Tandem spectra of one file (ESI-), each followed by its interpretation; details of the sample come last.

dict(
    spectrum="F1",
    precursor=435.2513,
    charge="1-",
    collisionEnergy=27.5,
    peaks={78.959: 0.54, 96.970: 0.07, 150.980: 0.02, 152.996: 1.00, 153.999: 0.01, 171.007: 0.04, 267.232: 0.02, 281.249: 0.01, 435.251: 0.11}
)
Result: Lipid LPA 18:1 (C21H41O7P, [M-H]-), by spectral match. (lysophosphatidic acid). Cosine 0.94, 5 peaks.
Peak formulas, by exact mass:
  78.959 = O3P-
  96.970 = H2O4P-
  152.996 = C3H6O5P-
  171.007 = C3H8O6P-
  281.249 = C18H33O2-
  435.251 = precursor

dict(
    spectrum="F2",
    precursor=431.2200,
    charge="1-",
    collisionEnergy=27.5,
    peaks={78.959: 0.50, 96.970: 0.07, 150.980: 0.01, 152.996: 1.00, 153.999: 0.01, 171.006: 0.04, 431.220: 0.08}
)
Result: [M-H]- of LPA 18:3, C21H37O7P. (p = 0.97).
Peak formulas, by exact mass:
  78.959 = O3P-
  96.970 = H2O4P-
  152.996 = C3H6O5P-
  431.220 = precursor

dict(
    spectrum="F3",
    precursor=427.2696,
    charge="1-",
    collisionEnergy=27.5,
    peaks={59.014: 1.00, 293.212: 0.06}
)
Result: The ion is C23H39O7-. (p = 0.98).
Peak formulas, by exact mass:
  59.014 = C2H3O2-

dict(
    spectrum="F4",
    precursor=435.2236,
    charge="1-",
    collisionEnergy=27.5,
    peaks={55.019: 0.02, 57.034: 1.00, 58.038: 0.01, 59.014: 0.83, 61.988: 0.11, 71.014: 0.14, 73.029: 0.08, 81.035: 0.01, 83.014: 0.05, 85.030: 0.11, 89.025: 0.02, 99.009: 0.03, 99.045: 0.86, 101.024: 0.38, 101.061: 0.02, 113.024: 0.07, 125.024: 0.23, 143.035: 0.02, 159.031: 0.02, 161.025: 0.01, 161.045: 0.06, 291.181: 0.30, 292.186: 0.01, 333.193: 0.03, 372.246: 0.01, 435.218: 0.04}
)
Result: The ion is C20H35O10-. Class: Saccharolipids. (p = 1.00).
Peak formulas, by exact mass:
  57.034 = C3H5O-
  59.014 = C2H3O2-
  71.014 = C3H3O2-
  73.029 = C3H5O2-
  83.014 = C4H3O2-
  85.030 = C4H5O2-
  99.045 = C5H7O2-
  101.024 = C4H5O3-
  113.024 = C5H5O3-
  125.024 = C6H5O3-
  161.045 = C6H9O5-

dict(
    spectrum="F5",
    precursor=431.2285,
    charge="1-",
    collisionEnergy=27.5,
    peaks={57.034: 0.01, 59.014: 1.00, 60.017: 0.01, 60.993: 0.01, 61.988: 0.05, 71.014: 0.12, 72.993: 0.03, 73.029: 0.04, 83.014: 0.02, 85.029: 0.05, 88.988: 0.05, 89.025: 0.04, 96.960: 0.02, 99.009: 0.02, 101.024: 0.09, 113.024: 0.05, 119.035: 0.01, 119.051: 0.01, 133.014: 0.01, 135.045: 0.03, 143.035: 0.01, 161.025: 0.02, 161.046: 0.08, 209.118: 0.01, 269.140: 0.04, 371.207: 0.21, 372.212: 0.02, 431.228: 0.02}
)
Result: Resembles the [M+HCOO]- spectrum of 3,5,5-Trimethyl-4-[3-(beta-D-glucopyranosyloxy)butyl]-2-cyclohexene-1-one (CC1=CC(=O)CC(C)(C)C1CCC(C)OC1OC(CO)C(O)C(O)C1O, m/z 417.2130); the precursor differs by +CH2. Ion C21H35O9-, neutral C20H34O7. Probably one more CH2 (methylated form or homolog); the site is not known. Treat the relationship as a lead only. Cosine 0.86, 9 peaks.
Peak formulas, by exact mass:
  59.014 = C2H3O2-
  71.014 = C3H3O2-
  73.029 = C3H5O2-
  85.029 = C4H5O2-
  89.025 = C3H5O3-
  101.024 = C4H5O3-
  113.024 = C5H5O3-
  161.046 = C6H9O5-
  431.228 = precursor

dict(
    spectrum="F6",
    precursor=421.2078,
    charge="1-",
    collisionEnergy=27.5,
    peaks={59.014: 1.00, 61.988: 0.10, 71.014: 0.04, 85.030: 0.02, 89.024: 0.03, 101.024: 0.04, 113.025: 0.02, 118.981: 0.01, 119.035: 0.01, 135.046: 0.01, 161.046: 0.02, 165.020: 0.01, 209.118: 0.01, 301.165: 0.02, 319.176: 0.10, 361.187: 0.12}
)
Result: The ion is C19H33O10-. (p = 0.99).
Peak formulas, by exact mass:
  59.014 = C2H3O2-
  71.014 = C3H3O2-
  101.024 = C4H5O3-

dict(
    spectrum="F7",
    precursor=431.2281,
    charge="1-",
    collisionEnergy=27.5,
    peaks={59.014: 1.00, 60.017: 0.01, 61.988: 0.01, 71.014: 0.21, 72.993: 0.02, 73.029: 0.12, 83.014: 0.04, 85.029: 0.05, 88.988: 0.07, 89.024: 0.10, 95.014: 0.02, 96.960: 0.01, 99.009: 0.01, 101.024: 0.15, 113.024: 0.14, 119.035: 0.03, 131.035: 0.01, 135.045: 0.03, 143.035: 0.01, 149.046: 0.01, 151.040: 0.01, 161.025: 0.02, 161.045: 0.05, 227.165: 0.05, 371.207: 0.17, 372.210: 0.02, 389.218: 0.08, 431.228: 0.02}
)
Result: The ion is C21H35O9-. (p = 1.00).
Peak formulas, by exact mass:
  59.014 = C2H3O2-
  71.014 = C3H3O2-
  73.029 = C3H5O2-
  85.029 = C4H5O2-
  88.988 = C2HO4-
  89.024 = C3H5O3-
  101.024 = C4H5O3-
  113.024 = C5H5O3-
  161.045 = C6H9O5-
  227.165 = C13H23O3-
  431.228 = precursor

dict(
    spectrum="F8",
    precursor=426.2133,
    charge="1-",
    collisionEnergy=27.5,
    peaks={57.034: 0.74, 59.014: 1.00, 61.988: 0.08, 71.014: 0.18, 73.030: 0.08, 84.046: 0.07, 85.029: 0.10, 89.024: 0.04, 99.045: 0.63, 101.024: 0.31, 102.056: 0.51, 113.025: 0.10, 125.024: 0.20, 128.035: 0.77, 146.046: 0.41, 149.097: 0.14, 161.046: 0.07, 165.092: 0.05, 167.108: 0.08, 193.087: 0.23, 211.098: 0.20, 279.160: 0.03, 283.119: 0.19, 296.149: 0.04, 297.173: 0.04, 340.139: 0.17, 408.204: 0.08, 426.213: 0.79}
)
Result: Ion C21H32NO8-, likely [M-H]- of C21H33NO8; structure open. (p = 0.91).
Peak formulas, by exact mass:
  57.034 = C3H5O-
  59.014 = C2H3O2-
  71.014 = C3H3O2-
  73.030 = C3H5O2-
  84.046 = C4H6NO-
  85.029 = C4H5O2-
  99.045 = C5H7O2-
  101.024 = C4H5O3-
  102.056 = C4H8NO2-
  113.025 = C5H5O3-
  125.024 = C6H5O3-
  128.035 = C5H6NO3-
  146.046 = C5H8NO4-
  149.097 = C10H13O-
  161.046 = C6H9O5-
  165.092 = C10H13O2-
  167.108 = C10H15O2-
  193.087 = C11H13O3-
  211.098 = C11H15O4-
  297.173 = C16H25O5-
  408.204 = C21H30NO7- (H2O lost)
  426.213 = precursor

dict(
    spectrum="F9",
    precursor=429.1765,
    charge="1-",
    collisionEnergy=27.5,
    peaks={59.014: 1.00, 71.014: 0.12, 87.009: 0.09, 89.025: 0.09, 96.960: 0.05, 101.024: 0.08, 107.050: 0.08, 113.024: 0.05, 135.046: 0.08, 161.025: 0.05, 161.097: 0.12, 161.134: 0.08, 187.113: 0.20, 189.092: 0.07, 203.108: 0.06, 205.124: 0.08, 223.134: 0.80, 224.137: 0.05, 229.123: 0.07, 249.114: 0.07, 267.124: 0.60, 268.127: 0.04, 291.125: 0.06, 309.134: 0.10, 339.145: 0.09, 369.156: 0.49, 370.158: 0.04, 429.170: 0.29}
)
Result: The ion is C20H29O10-. (p = 1.00).
Peak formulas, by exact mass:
  59.014 = C2H3O2-
  71.014 = C3H3O2-
  87.009 = C3H3O3-
  89.025 = C3H5O3-
  101.024 = C4H5O3-
  107.050 = C7H7O-
  113.024 = C5H5O3-
  135.046 = C8H7O2-
  161.025 = C9H5O3-
  161.097 = C11H13O-
  161.134 = C12H17-
  187.113 = C13H15O-
  189.092 = C12H13O2-
  203.108 = C13H15O2-
  205.124 = C13H17O2-
  223.134 = C13H19O3-
  229.123 = C15H17O2-
  249.114 = C14H17O4-
  291.125 = C16H19O5-
  339.145 = C17H23O7- (C3H6O3 lost)

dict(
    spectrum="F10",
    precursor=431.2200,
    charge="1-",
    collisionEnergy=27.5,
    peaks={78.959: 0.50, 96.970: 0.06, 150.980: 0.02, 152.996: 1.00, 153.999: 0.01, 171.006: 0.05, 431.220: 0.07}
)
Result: [M-H]- of LPA 18:3, C21H37O7P. (p = 0.97).
Peak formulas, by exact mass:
  78.959 = O3P-
  96.970 = H2O4P-
  152.996 = C3H6O5P-
  171.006 = C3H8O6P-
  431.220 = precursor

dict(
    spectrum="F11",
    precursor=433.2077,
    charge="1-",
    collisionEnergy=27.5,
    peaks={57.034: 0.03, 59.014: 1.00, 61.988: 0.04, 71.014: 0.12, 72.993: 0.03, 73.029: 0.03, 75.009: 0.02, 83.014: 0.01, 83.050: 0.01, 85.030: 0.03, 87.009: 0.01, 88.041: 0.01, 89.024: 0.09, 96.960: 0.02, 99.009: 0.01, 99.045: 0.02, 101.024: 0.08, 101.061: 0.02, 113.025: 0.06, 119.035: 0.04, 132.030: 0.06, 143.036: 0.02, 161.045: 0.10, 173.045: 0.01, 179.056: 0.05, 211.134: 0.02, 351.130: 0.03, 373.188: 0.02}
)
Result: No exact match. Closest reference: 2-(hydroxymethyl)-6-(6-hydroxy-6-methyl-3-propan-2-ylcyclohex-3-en-1-yl)oxyoxane-3,4,5-triol, CC(C)C1=CCC(C)(O)C(OC2OC(CO)C(O)C(O)C2O)C1 ([M+CH3COO]- 391.1974), shifted by +42.0106 (+C2H2O). Likely C18H30O8, observed as [M+CH3COO]-. Suggests an acetyl group added. The formula is firmer than the structure. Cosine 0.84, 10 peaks.
Peak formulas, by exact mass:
  59.014 = C2H3O2-
  71.014 = C3H3O2-
  89.024 = C3H5O3-
  101.024 = C4H5O3-
  113.025 = C5H5O3-
  119.035 = C4H7O4-
  143.036 = C6H7O4-
  161.045 = C6H9O5-
  179.056 = C6H11O6-

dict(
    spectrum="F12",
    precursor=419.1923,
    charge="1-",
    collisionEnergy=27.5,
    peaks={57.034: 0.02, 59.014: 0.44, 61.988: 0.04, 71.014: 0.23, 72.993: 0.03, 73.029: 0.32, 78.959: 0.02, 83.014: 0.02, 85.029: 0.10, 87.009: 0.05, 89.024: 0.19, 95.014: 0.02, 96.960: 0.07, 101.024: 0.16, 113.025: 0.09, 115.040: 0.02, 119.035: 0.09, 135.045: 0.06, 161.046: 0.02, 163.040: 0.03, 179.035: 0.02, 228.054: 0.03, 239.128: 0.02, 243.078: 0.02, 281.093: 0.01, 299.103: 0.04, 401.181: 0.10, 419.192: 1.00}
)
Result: Ion C19H31O10-, likely [M-H]- of C19H32O10; structure open. (p = 0.90).
Peak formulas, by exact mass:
  57.034 = C3H5O-
  59.014 = C2H3O2-
  71.014 = C3H3O2-
  72.993 = C2HO3-
  73.029 = C3H5O2-
  83.014 = C4H3O2-
  85.029 = C4H5O2-
  87.009 = C3H3O3-
  89.024 = C3H5O3-
  95.014 = C5H3O2-
  101.024 = C4H5O3-
  113.025 = C5H5O3-
  119.035 = C4H7O4-
  135.045 = C8H7O2-
  161.046 = C6H9O5-
  163.040 = C9H7O3-
  419.192 = precursor

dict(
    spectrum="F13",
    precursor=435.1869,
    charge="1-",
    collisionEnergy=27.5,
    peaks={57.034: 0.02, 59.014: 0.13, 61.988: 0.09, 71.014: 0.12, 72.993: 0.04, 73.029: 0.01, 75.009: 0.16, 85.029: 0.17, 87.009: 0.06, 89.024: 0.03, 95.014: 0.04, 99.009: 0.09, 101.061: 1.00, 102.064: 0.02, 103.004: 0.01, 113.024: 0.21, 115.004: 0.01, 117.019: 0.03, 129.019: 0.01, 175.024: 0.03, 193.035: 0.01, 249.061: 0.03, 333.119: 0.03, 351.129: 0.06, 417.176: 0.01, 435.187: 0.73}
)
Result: Ion C19H31O11-, likely [M-H]- of C19H32O11; structure open. (p = 0.99).
Peak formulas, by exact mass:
  59.014 = C2H3O2-
  71.014 = C3H3O2-
  75.009 = C2H3O3-
  85.029 = C4H5O2-
  87.009 = C3H3O3-
  95.014 = C5H3O2-
  99.009 = C4H3O3-
  101.061 = C5H9O2-
  113.024 = C5H5O3-
  435.187 = precursor

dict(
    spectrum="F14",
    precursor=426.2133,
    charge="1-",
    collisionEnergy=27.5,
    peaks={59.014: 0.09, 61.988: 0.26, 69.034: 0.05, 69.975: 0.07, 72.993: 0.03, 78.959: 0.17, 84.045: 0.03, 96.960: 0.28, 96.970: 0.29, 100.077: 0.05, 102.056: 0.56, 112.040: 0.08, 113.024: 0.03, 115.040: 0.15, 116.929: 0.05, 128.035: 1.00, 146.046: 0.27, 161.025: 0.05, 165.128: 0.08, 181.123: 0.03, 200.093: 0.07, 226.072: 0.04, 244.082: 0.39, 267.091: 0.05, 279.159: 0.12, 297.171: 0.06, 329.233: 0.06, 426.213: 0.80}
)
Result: The ion is C21H32NO8-. (p = 0.93).
Peak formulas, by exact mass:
  59.014 = C2H3O2-
  69.034 = C4H5O-
  100.077 = C5H10NO-
  102.056 = C4H8NO2-
  112.040 = C5H6NO2-
  115.040 = C5H7O3-
  128.035 = C5H6NO3-
  146.046 = C5H8NO4-
  161.025 = C9H5O3-
  165.128 = C11H17O-
  200.093 = C9H14NO4-
  297.171 = C16H25O5-
  426.213 = precursor

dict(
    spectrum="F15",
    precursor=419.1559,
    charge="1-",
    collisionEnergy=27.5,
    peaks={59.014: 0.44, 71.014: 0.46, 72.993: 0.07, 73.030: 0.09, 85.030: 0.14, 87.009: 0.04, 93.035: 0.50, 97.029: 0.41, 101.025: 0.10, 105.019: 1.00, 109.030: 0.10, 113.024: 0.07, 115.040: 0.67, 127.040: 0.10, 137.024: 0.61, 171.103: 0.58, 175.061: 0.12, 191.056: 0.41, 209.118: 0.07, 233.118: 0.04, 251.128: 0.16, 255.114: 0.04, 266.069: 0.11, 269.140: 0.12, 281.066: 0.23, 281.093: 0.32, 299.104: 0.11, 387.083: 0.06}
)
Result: The ion is C18H27O11-. (p = 0.93).
Peak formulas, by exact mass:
  59.014 = C2H3O2-
  71.014 = C3H3O2-
  72.993 = C2HO3-
  73.030 = C3H5O2-
  85.030 = C4H5O2-
  87.009 = C3H3O3-
  93.035 = C6H5O-
  97.029 = C5H5O2-
  101.025 = C4H5O3-
  105.019 = C3H5O4-
  109.030 = C6H5O2-
  113.024 = C5H5O3-
  115.040 = C5H7O3-
  127.040 = C6H7O3-
  137.024 = C7H5O3-
  171.103 = C9H15O3-
  175.061 = C7H11O5-
  191.056 = C7H11O6-
  269.140 = C14H21O5-

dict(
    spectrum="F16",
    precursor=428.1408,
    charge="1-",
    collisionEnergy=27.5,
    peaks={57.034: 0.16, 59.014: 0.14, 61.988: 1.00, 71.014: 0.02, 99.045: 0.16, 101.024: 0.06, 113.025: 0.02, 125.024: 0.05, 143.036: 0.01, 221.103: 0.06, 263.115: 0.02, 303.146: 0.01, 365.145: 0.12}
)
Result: The ion is best explained as C15H26NO13-.
Peak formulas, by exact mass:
  57.034 = C3H5O-
  59.014 = C2H3O2-
  99.045 = C5H7O2-
  101.024 = C4H5O3-
  125.024 = C6H5O3-

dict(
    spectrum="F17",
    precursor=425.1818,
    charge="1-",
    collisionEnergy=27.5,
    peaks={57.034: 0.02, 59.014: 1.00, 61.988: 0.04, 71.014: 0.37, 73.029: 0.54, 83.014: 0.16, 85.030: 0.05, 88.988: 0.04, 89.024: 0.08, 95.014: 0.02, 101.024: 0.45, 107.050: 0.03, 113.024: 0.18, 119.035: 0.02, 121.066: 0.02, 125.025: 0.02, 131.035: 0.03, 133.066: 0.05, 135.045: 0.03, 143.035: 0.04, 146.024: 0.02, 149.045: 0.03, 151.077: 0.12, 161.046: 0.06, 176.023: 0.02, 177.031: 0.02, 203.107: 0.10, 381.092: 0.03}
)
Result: Ion C21H29O9-, likely [M-H]- of C21H30O9; structure open. (p = 0.94).
Peak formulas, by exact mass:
  59.014 = C2H3O2-
  71.014 = C3H3O2-
  73.029 = C3H5O2-
  83.014 = C4H3O2-
  85.030 = C4H5O2-
  89.024 = C3H5O3-
  101.024 = C4H5O3-
  113.024 = C5H5O3-
  133.066 = C9H9O-
  151.077 = C9H11O2-
  161.046 = C6H9O5-

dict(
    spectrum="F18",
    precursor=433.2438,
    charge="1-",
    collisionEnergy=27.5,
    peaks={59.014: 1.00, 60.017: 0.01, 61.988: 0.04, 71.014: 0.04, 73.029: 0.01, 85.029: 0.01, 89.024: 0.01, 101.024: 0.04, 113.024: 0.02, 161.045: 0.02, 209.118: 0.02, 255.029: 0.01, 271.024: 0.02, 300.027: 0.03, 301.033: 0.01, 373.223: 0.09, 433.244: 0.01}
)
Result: The ion is C21H37O9-. (p = 0.99).
Peak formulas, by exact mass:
  59.014 = C2H3O2-
  71.014 = C3H3O2-
  101.024 = C4H5O3-
  433.244 = precursor

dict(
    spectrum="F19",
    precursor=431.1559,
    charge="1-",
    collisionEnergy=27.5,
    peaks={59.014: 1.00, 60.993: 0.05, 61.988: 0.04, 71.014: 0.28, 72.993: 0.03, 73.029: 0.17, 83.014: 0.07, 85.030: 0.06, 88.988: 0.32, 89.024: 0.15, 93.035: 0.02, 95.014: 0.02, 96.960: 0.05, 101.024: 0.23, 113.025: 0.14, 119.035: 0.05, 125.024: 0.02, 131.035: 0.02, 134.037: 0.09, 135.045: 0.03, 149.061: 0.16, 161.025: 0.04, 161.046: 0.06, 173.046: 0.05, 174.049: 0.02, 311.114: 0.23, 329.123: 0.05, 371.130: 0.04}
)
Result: The ion is C19H27O11-. (p = 1.00).
Peak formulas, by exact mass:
  59.014 = C2H3O2-
  60.993 = CHO3-
  71.014 = C3H3O2-
  73.029 = C3H5O2-
  83.014 = C4H3O2-
  85.030 = C4H5O2-
  88.988 = C2HO4-
  89.024 = C3H5O3-
  101.024 = C4H5O3-
  113.025 = C5H5O3-
  119.035 = C4H7O4-
  149.061 = C9H9O2-
  161.046 = C6H9O5-
  173.046 = C7H9O5-
  311.114 = C15H19O7-

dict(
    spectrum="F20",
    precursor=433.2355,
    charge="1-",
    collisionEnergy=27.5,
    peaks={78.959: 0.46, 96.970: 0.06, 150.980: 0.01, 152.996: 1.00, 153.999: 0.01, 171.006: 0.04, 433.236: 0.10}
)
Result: Ion C21H38O7P-, likely [M-H]- of C21H39O7P; structure open. Class: Glycerophospholipids. (p = 1.00).
Peak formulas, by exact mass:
  78.959 = O3P-
  96.970 = H2O4P-
  152.996 = C3H6O5P-
  171.006 = C3H8O6P-
  433.236 = precursor

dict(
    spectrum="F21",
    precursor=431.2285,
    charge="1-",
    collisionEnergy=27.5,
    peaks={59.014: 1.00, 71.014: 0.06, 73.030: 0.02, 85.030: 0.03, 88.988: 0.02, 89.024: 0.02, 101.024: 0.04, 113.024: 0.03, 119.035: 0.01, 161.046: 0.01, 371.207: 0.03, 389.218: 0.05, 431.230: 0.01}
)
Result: The ion is C21H35O9-. (p = 1.00).
Peak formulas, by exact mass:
  59.014 = C2H3O2-
  71.014 = C3H3O2-
  101.024 = C4H5O3-
  431.230 = precursor

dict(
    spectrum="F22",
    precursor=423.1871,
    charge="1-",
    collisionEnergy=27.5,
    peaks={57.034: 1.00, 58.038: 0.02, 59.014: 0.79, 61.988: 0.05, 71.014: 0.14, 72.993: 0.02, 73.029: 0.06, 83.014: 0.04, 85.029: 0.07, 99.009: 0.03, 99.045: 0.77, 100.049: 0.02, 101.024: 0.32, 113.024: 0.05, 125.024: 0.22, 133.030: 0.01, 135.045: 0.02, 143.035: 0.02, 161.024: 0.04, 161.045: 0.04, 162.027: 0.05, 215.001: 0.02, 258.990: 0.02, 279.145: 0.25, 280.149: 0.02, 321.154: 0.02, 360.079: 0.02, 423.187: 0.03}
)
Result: Ion C18H31O11-, likely [M-H]- of C18H32O11; structure open. Class: Saccharolipids. (p = 0.97).
Peak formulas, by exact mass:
  57.034 = C3H5O-
  59.014 = C2H3O2-
  71.014 = C3H3O2-
  73.029 = C3H5O2-
  85.029 = C4H5O2-
  99.045 = C5H7O2-
  101.024 = C4H5O3-
  113.024 = C5H5O3-
  125.024 = C6H5O3-
  161.024 = C9H5O3-
  161.045 = C6H9O5-
  423.187 = precursor

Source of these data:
Study organism: Canna indica
MS platform: Q Exactive
Project: Reference metabolome of Canna indica, several tissues, redundant spectra removed
